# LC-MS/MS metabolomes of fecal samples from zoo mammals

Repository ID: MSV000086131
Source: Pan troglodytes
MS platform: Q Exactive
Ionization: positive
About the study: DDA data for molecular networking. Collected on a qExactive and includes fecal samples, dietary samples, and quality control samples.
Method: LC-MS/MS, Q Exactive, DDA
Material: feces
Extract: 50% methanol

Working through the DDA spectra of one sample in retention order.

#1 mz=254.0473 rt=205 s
HIGH (above 50% of base peak) | 194.0270 [C9H8NO2S+ (loss of C2H4O2)], 254.0479 [precursor]
MID (15-50%) | 163.0631 [C9H9NO2+•], 193.0862
LOW (below 15%) | 69.0336 [C4H5O+], 166.0320 [C8H8NOS+ (loss of C3H4O3)], 178.0502 [C9H8NO3+ (loss of C2H4OS)], 208.0429 [C10H10NO2S+ (loss of CH2O2)], 212.0375 [C9H10NO3S+ (loss of C2H2O)], 213.0018
Best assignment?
Ion C11H12NO4S+, likely [M+H]+ of C11H11NO4S; structure open. Confidence 0.72.

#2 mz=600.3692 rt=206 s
HIGH (above 50% of base peak) | 143.1179 [C7H15N2O+], 171.1127 [C8H15N2O2+], 242.1497 [C11H20N3O3+]
MID (15-50%) | 72.0808 [C4H10N+], 86.0964 [C5H12N+], 197.1283 [C10H17N2O2+], 228.1342 [C10H18N3O3+], 299.1714 [C13H23N4O4+], 313.2227 [C15H29N4O3+]
LOW (below 15%) | 203.1389 [C9H19N2O3+]
Best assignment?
Ion C27H50N7O8+, likely [M+H]+ of C27H49N7O8; structure open. Confidence 0.92.

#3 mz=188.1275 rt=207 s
HIGH (above 50% of base peak) | 138.0913 [C8H12NO+ (loss of CH6O2)], 170.1175 [C9H16NO2+ (loss of H2O)]
MID (15-50%) | 110.0964 [C7H12N+ (loss of C2H6O3)], 156.1019 [C8H14NO2+ (loss of CH4O)], 164.9845
LOW (below 15%) | 95.0855 [C7H11+ (loss of C2H7NO3)], 110.0600 [C6H8NO+ (loss of C3H10O2)], 113.9637, 116.9633, 140.1069 [C8H14NO+ (loss of CH4O2)]
What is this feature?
Ion C9H18NO3+, likely [M+H]+ of C9H17NO3; structure open. Confidence 0.87.

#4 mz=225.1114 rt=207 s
HIGH (above 50% of base peak) | 119.0855 [C9H11+], 179.1066 [C11H15O2+ (loss of CH2O2)]
MID (15-50%) | 133.1010 [C10H13+ (loss of C2H4O4)], 137.0961 [C9H13O+ (loss of C3H4O3)], 161.0961 [C11H13O+ (loss of CH2O2 + H2O)], 165.0546 [C9H9O3+ (loss of C3H8O)], 165.0909 [C10H13O2+ (loss of C2H4O2)], 225.1096 [precursor]
LOW (below 15%) | 143.9192, 147.0802 [C10H11O+ (loss of C2H6O3)]
Which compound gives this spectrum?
Ion C12H17O4+, likely [M+H]+ of C12H16O4; structure open. Confidence 0.71.

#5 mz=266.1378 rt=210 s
HIGH (above 50% of base peak) | 100.0756 [C5H10NO+]
MID (15-50%) | 107.0491 [C7H7O+], 118.0863 [C5H12NO2+]
LOW (below 15%) | 87.0439 [C4H7O2+], 181.0121, 223.0962, 243.0812, 248.0551, 248.1270, 266.1377 [precursor]
What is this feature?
Composition C14H20NO4+; not identified further. Confidence 1.00.

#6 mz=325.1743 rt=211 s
HIGH (above 50% of base peak) | 126.0912 [C7H12NO+]
MID (15-50%) | 83.0854 [C6H11+]
LOW (below 15%) | 55.0546 [C4H7+], 136.0756, 164.0705, 165.0545 [C9H9O3+], 182.0811 [C9H12NO3+], 183.0648 [C9H11O4+], 200.0914 [C9H14NO4+]
Annotation?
Best ion formula, uncertain: C16H25N2O5+. Confidence 0.58.

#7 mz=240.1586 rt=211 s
HIGH (above 50% of base peak) | 116.0706 [C5H10NO2+]
MID (15-50%) | 70.0652 [C4H8N+], 97.1012 [C7H13+], 240.1590 [precursor]
LOW (below 15%) | 55.0546 [C4H7+], 83.0854 [C6H11+], 125.0961 [C8H13O+], 167.0704, 194.1542 [C12H20NO+ (loss of CH2O2)], 217.0494
Annotation?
Level 3: related to the [M+H-H2O]+ ion of 3-hydroxylauroyl proline, CCCCCCCCCC(O)CC(=O)N1CCCC1C(=O)O, with -C4H8 (-56.0626 Da). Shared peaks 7, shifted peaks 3. Ion formula C13H22NO3+. The scaffold is a hypothesis.

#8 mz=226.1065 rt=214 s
HIGH (above 50% of base peak) | 166.0862 [C9H12NO2+ (loss of C2H4O2)]
MID (15-50%) | 184.0966 [C9H14NO3+ (loss of C2H2O)]
LOW (below 15%) | 120.0806, 124.0756, 143.9189, 152.0703, 161.9299, 194.1176, 208.1335, 226.1072 [precursor]
What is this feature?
Ion C11H16NO4+, likely [M+H]+ of C11H15NO4; structure open. Confidence 0.86.

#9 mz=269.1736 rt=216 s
HIGH (above 50% of base peak) | 135.0803 [C9H11O+], 179.1064 [C11H15O2+ (loss of C4H10O2)], 191.1429 [C13H19O+ (loss of C2H6O3)], 215.1427 [C15H19O+ (loss of 3 H2O)], 233.1534 [C15H21O2+ (loss of 2 H2O)]
MID (15-50%) | 81.0700 [C6H9+], 95.0854 [C7H11+], 173.1323 [C13H17+ (loss of C2H8O4)], 177.0071, 187.1478 [C14H19+ (loss of CH6O4)]
Best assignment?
Composition C15H25O4+; not identified further. Confidence 1.00.

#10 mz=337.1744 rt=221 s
HIGH (above 50% of base peak) | 148.0757 [C9H10NO+], 166.0862 [C9H12NO2+]
MID (15-50%) | 126.0913 [C7H12NO+], 154.0861 [C8H12NO2+], 164.0704 [C9H10NO2+], 182.0811 [C9H12NO3+], 194.0811 [C10H12NO3+], 231.1491 [C14H19N2O+], 273.1592 [C16H21N2O2+ (loss of CH2O2 + H2O)]
LOW (below 15%) | 136.0757 [C8H10NO+]
Which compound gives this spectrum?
Ion C17H25N2O5+, likely [M+H]+ of C17H24N2O5; structure open. Confidence 0.84.

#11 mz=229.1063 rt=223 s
HIGH (above 50% of base peak) | 123.0440 [C7H7O2+], 140.0467 [C7H8O3+•], 155.0702 [C8H11O3+ (loss of C3H6O2)]
MID (15-50%) | 111.0441 [C6H7O2+], 125.0596 [C7H9O2+], 153.0546 [C8H9O3+ (loss of C3H8O2)], 164.9845, 199.0079, 209.0598
LOW (below 15%) | 188.0002
What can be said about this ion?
Ion C11H17O5+, likely [M+H]+ of C11H16O5; structure open. Confidence 0.99.
Candidates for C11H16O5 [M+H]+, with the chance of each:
  3-(2,6-dimethoxyphenoxy)propane-1,2-diol, COc1cccc(OC)c1OCC(O)CO 48%
  3-(2,3-dimethoxyphenoxy)propane-1,2-diol, COc1cccc(OCC(O)CO)c1OC 5%
  none of these 47%

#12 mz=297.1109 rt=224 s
HIGH (above 50% of base peak) | 107.0491 [C7H7O+]
MID (15-50%) | 145.0648 [C10H9O+], 237.0737, 249.0906 [C17H13O2+ (loss of CH4O2)], 251.1061 [C17H15O2+ (loss of CH2O2)], 261.0911 [C18H13O2+ (loss of 2 H2O)], 297.1068
LOW (below 15%) | 161.0362, 221.0968 [C16H13O+ (loss of C2H4O3)], 267.1010 [C17H15O3+ (loss of CH2O)]
Identity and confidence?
Composition C18H17O4+; not identified further. Confidence 1.00.

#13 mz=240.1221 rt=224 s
HIGH (above 50% of base peak) | 148.0756 [C9H10NO+ (loss of C3H8O3)], 164.0705 [C9H10NO2+ (loss of C3H8O2)], 166.0862 [C9H12NO2+ (loss of C3H6O2)], 208.0967 [C11H14NO3+ (loss of CH4O)]
MID (15-50%) | 152.0705 [C8H10NO2+ (loss of C4H8O2)], 176.0706 [C10H10NO2+ (loss of C2H8O2)], 180.1017 [C10H14NO2+ (loss of C2H4O2)], 194.0811 [C10H12NO3+ (loss of C2H6O)], 210.1122 [C11H16NO3+ (loss of CH2O)], 240.1230 [precursor]
Identity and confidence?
Composition C12H18NO4+; not identified further. Confidence 1.00.

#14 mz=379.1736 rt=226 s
HIGH (above 50% of base peak) | 287.1638 [C18H23O3+ (loss of C2H4O4)]
MID (15-50%) | 215.1794 [C16H23+], 259.1690 [C17H23O2+], 261.1847 [C17H25O2+], 305.1744 [C18H25O4+ (loss of C2H2O3)], 333.1691 [C19H25O5+ (loss of CH2O2)]
LOW (below 15%) | 167.1068 [C10H15O2+], 213.1637 [C16H21+], 241.1585 [C17H21O+], 277.1793 [C17H25O3+]
Annotation?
Ion C20H27O7+, likely [M+H]+ of C20H26O7; structure open. Confidence 0.86.
Candidates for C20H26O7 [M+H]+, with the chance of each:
  gibberellin A17, C=C1CC23CC1(O)CCC2C1(C(=O)O)CCCC(C)(C(=O)O)C1C3C(=O)O 8%
  Viburspiran, CCCCCC1C2C(=O)OC(=O)C23CCC12C(=O)OC(=O)C2CC(C)C3O 8%
  none of these 84%

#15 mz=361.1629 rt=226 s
HIGH (above 50% of base peak) | 259.1690 [C17H23O2+], 287.1637 [C18H23O3+ (loss of C2H2O3)]
MID (15-50%) | 95.0855 [C7H11+], 121.1011 [C9H13+], 213.1636 [C16H21+], 215.1794 [C16H23+], 241.1586 [C17H21O+], 261.1849 [C17H25O2+ (loss of C3O4)], 305.1743 [C18H25O4+ (loss of C2O2)], 333.1694 [C19H25O5+ (loss of CO)]
Best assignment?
Composition C20H25O6+; not identified further. Confidence 0.98.

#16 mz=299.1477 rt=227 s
HIGH (above 50% of base peak) | 69.0336 [C4H5O+], 135.0803 [C9H11O+]
MID (15-50%) | 83.0491 [C5H7O+], 85.0283 [C4H5O2+], 107.0492 [C7H7O+], 107.0855 [C8H11+], 111.0441 [C6H7O2+], 129.0546 [C6H9O3+], 263.1067, 281.1168
Annotation?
Ion C15H23O6+, likely [M+H]+ of C15H22O6; structure open. Confidence 0.95.
Candidates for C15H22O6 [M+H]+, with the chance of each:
  Cc1ccc(C2OCC(O)C(C(O)C(O)CO)O2)cc1C 14%
  Cc1ccc(C2OC(CO)C(O)C(C(O)CO)O2)cc1C 11%
  Cc1ccc(C2OCC(O)C(C(O)C(O)CO)O2)c(C)c1 5%
  none of these 70%

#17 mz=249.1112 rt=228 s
HIGH (above 50% of base peak) | 189.0546 [C11H9O3+ (loss of C3H8O)], 189.0908 [C12H13O2+ (loss of C2H4O2)], 231.1014 [C14H15O3+ (loss of H2O)]
MID (15-50%) | 203.1064 [C13H15O2+ (loss of CH2O2)], 249.1101 [precursor]
LOW (below 15%) | 55.0182 [C3H3O+], 147.0445 [C9H7O2+], 149.0127, 161.0598 [C10H9O2+ (loss of C4H8O2)], 184.9880
Best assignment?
Composition C14H17O4+; not identified further. Confidence 1.00.

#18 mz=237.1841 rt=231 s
HIGH (above 50% of base peak) | 95.0855 [C7H11+], 109.1011 [C8H13+]
MID (15-50%) | 81.0698 [C6H9+], 121.1011 [C9H13+], 123.1167 [C9H15+], 137.1324 [C10H17+], 177.1637 [C13H21+ (loss of C2H4O2)], 237.1846 [precursor]
LOW (below 15%) | 97.1011 [C7H13+], 107.0854 [C8H11+]
Best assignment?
Composition C15H25O2+; not identified further. Confidence 1.00.

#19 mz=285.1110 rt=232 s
HIGH (above 50% of base peak) | 225.0909 [C15H13O2+ (loss of C2H4O2)], 249.0908 [C17H13O2+ (loss of 2 H2O)]
MID (15-50%) | 107.0491 [C7H7O+], 145.0648 [C10H9O+], 154.0863, 207.0800 [C15H11O+ (loss of C2H6O3)], 221.0954 [C16H13O+ (loss of CH2O2 + H2O)], 231.0802 [C17H11O+ (loss of 3 H2O)], 261.0417, 267.1011 [C17H15O3+ (loss of H2O)]
What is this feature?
Composition C17H17O4+; not identified further. Confidence 1.00.

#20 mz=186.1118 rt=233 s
HIGH (above 50% of base peak) | 126.0913 [C7H12NO+ (loss of C2H4O2)]
MID (15-50%) | 83.0855 [C6H11+], 186.1124 [precursor]
LOW (below 15%) | 55.0546 [C4H7+], 84.9598, 98.0966, 145.0078, 158.1173, 163.0180
Annotation?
Ion C9H16NO3+, likely [M+H]+ of C9H15NO3; structure open. Confidence 0.93.

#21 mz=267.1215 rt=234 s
HIGH (above 50% of base peak) | 189.0546 [C11H9O3+ (loss of C3H10O2)], 189.0907 [C12H13O2+ (loss of C2H6O3)]
MID (15-50%) | 207.1013 [C12H15O3+ (loss of C2H4O2)], 231.1013 [C14H15O3+ (loss of 2 H2O)], 249.1116 [C14H17O4+ (loss of H2O)]
LOW (below 15%) | 55.0182 [C3H3O+], 147.0439 [C9H7O2+], 161.0960 [C11H13O+], 177.0545 [C10H9O3+ (loss of C4H10O2)], 249.0897
Identity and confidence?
Composition C14H19O5+; not identified further. Confidence 0.99.

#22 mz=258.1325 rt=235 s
HIGH (above 50% of base peak) | 148.0756 [C9H10NO+], 166.0862 [C9H12NO2+ (loss of C3H8O3)], 208.0966 [C11H14NO3+ (loss of CH6O2)], 240.1228 [C12H18NO4+ (loss of H2O)]
MID (15-50%) | 164.0705 [C9H10NO2+ (loss of C3H10O3)], 176.0705 [C10H10NO2+ (loss of C2H10O3)], 180.1018 [C10H14NO2+ (loss of C2H6O3)], 194.0811 [C10H12NO3+ (loss of C2H8O2)], 210.1121 [C11H16NO3+ (loss of CH4O2)]
LOW (below 15%) | 152.0705 [C8H10NO2+]
Which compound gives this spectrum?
Ion C12H20NO5+, likely [M+H]+ of C12H19NO5; structure open. Confidence 0.97.

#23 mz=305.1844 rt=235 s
HIGH (above 50% of base peak) | 180.1017 [C10H14NO2+]
MID (15-50%) | 138.0912 [C8H12NO+], 166.0862 [C9H12NO2+], 245.1647 [C15H21N2O+ (loss of C2H4O2)], 249.0910, 287.1065
LOW (below 15%) | 108.0807 [C7H10N+], 168.1017 [C9H14NO2+], 257.0961, 269.0961
Annotation?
Composition C17H25N2O3+; not identified further. Confidence 0.98.

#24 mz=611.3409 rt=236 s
HIGH (above 50% of base peak) | 344.1726 [C19H24N2O4+•], 468.2487 [C26H34N3O5+]
MID (15-50%) | 301.1542 [C17H21N2O3+], 343.1648 [C19H23N2O4+], 593.3328 [C33H45N4O6+ (loss of H2O)]
LOW (below 15%) | 180.1018 [C10H14NO2+], 194.0814, 289.1538, 329.1491 [C18H21N2O4+], 469.2557
What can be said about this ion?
Ion C33H47N4O7+, likely [M+H]+ of C33H46N4O7; structure open. Confidence 0.95.

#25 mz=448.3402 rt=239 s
HIGH (above 50% of base peak) | 430.3311 [C27H44NO3+ (loss of H2O)]
MID (15-50%) | 273.2209 [C19H29O+]
LOW (below 15%) | 161.1325, 255.2103 [C19H27+], 383.2944 [C26H39O2+ (loss of CH7NO2)], 448.3415 [precursor]
What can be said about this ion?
Composition C27H46NO4+; not identified further. Class: Steroids and steroid derivatives. Confidence 1.00.

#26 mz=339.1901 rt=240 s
HIGH (above 50% of base peak) | 164.0706 [C9H10NO2+], 182.0812 [C9H12NO3+]
LOW (below 15%) | 126.0914 [C7H12NO+], 136.0755
Identity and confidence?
Best ion formula, uncertain: C17H27N2O5+. Another ion of the same compound would help confirm this. Confidence 0.54.

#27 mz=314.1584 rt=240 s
HIGH (above 50% of base peak) | 126.0913 [C7H12NO+]
MID (15-50%) | 83.0855 [C6H11+], 236.1280 [C13H18NO3+ (loss of C2H6O3)]
LOW (below 15%) | 55.0546 [C4H7+], 148.0757 [C9H10NO+], 196.1331 [C11H18NO2+], 250.1437 [C14H20NO3+ (loss of CH2O2 + H2O)], 278.1385 [C15H20NO4+ (loss of 2 H2O)], 296.1490 [C15H22NO5+ (loss of H2O)], 314.1601 [precursor]
What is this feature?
Composition C15H24NO6+; not identified further. Confidence 0.97.

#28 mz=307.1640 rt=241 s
HIGH (above 50% of base peak) | 138.0913 [C8H12NO+], 150.0550 [C8H8NO2+], 272.1278 [C16H18NO3+ (loss of H2O + NH3)], 289.1543 [C16H21N2O3+ (loss of H2O)]
MID (15-50%) | 97.0648 [C6H9O+], 122.0600 [C7H8NO+], 140.1069 [C8H14NO+], 164.0704 [C9H10NO2+], 230.1173 [C14H16NO2+ (loss of C2H7NO2)], 244.1331 [C15H18NO2+ (loss of CH5NO2)]
Annotation?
Composition C16H23N2O4+; not identified further. Confidence 0.98.

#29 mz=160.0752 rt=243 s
HIGH (above 50% of base peak) | 160.0757
MID (15-50%) | 104.0362, 132.0807 [C9H10N+ (loss of CO)]
LOW (below 15%) | 113.0415, 116.0460, 127.0521, 130.0652 [C9H8N+ (loss of CH2O)], 145.0522 [C9H7NO+•], 148.0756, 158.0714
Which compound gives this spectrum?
Composition C10H10NO+; not identified further. Another ion of the same compound would help confirm this. Confidence 0.96.

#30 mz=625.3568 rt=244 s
HIGH (above 50% of base peak) | 344.1726 [C19H24N2O4+•], 468.2486 [C26H34N3O5+]
MID (15-50%) | 301.1542 [C17H21N2O3+], 343.1649 [C19H23N2O4+], 593.3324 [C33H45N4O6+ (loss of CH4O)]
LOW (below 15%) | 126.0916, 180.1018, 289.1548, 329.1494 [C18H21N2O4+], 469.2558
What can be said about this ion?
Ion C34H49N4O7+, likely [M+H]+ of C34H48N4O7; structure open. Class: Tetrapyrroles and derivatives. Confidence 0.97.

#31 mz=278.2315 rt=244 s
HIGH (above 50% of base peak) | 278.2324 [precursor]
MID (15-50%) | 186.1852 [C11H24NO+ (loss of C3H8O3)]
LOW (below 15%) | 58.0654 [C3H8N+], 74.0602 [C3H8NO+], 86.0600 [C4H8NO+], 88.0756 [C4H10NO+], 104.0706 [C4H10NO2+], 166.1073 [C6H16NO4+], 193.0763, 230.2114 [C13H28NO2+ (loss of CH4O2)]
Which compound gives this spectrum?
Ion C14H32NO4+, likely [M+H]+ of C14H31NO4; structure open. Class: Organonitrogen compounds. Confidence 0.91.
Candidates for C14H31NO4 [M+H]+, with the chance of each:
  CCCCCCCC[N+]([O-])(CCO)CCOCCO (in silico) 18%
  3-[2,3-dihydroxypropyl(octyl)amino]propane-1,2-diol, CCCCCCCCN(CC(O)CO)CC(O)CO 4%
  none of these 78%

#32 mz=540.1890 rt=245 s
HIGH (above 50% of base peak) | 106.0651 [C7H8N+]
LOW (below 15%) | 160.0426 [C6H10NO2S+], 164.0704 [C9H10NO2+], 191.0814 [C10H11N2O2+], 201.0657, 231.0766, 259.0706, 306.1237, 333.0899, 364.1281
Which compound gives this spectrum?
Ion C26H30N5O6S+, likely [M+H]+ of C26H29N5O6S; structure open. Confidence 0.97.

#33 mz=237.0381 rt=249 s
HIGH (above 50% of base peak) | 191.0341 [C10H7O4+ (loss of CH2O2)], 219.0286 [C11H7O5+ (loss of H2O)]
MID (15-50%) | 112.9910, 131.0014, 149.0120, 237.0391 [precursor]
LOW (below 15%) | 95.0856, 173.0119, 173.0764, 219.1377
What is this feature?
Ion C11H9O6+, likely [M+H]+ of C11H8O6; structure open. Confidence 0.94.

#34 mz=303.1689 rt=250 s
HIGH (above 50% of base peak) | 126.0913 [C7H12NO+], 150.0913 [C9H12NO+]
MID (15-50%) | 83.0854 [C6H11+], 108.0807 [C7H10N+], 136.0756 [C8H10NO+], 178.0861 [C10H12NO2+]
LOW (below 15%) | 55.0545 [C4H7+], 233.1648 [C14H21N2O+ (loss of C3H2O2)], 261.1595 [C15H21N2O2+ (loss of C2H2O)], 275.1748 [C16H23N2O2+ (loss of CO)]
Annotation?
Composition C17H23N2O3+; not identified further. Confidence 0.99.

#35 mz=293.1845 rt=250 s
HIGH (above 50% of base peak) | 168.1018 [C9H14NO2+]
MID (15-50%) | 108.0807 [C7H10N+]
LOW (below 15%) | 83.0853, 109.0648, 126.0913 [C7H12NO+], 150.0912 [C9H12NO+], 275.1747
Which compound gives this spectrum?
Composition C16H25N2O3+; not identified further. Confidence 0.98.

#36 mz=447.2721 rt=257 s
HIGH (above 50% of base peak) | 133.1010 [C10H13+], 309.1840, 351.2315 [C24H31O2+ (loss of C2H8O4)], 365.2467 [C25H33O2+ (loss of CH6O4)], 369.2422 [C24H33O3+ (loss of C2H6O3)], 383.2571 [C25H35O3+ (loss of CH2O2 + H2O)], 387.2529 [C24H35O4+ (loss of C2H4O2)], 393.2416 [C26H33O3+ (loss of 3 H2O)], 411.2526 [C26H35O4+ (loss of 2 H2O)]
MID (15-50%) | 245.1534 [C16H21O2+]
Identity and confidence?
Composition C26H39O6+; not identified further. Confidence 0.99.

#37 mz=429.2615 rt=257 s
HIGH (above 50% of base peak) | 173.0960 [C12H13O+], 309.1843 [C21H25O2+], 351.2317 [C24H31O2+ (loss of C2H6O3)], 365.2473 [C25H33O2+ (loss of CH2O2 + H2O)], 369.2422 [C24H33O3+ (loss of C2H4O2)], 393.2414 [C26H33O3+ (loss of 2 H2O)], 411.2520 [C26H35O4+ (loss of H2O)]
MID (15-50%) | 215.1427 [C15H19O+], 383.2575 [C25H35O3+ (loss of CH2O2)], 429.2638 [precursor]
What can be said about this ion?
Composition C26H37O5+; not identified further. Confidence 0.99.

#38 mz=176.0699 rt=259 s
HIGH (above 50% of base peak) | 176.0705 [precursor]
MID (15-50%) | 148.0756 [C9H10NO+ (loss of CO)], 161.0470 [C9H7NO2+•]
LOW (below 15%) | 123.0231, 125.0025, 134.0600 [C8H8NO+ (loss of C2H2O)], 135.0231, 152.0706, 153.0338, 158.0028
Annotation?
Composition C10H10NO2+; not identified further. Confidence 0.99.
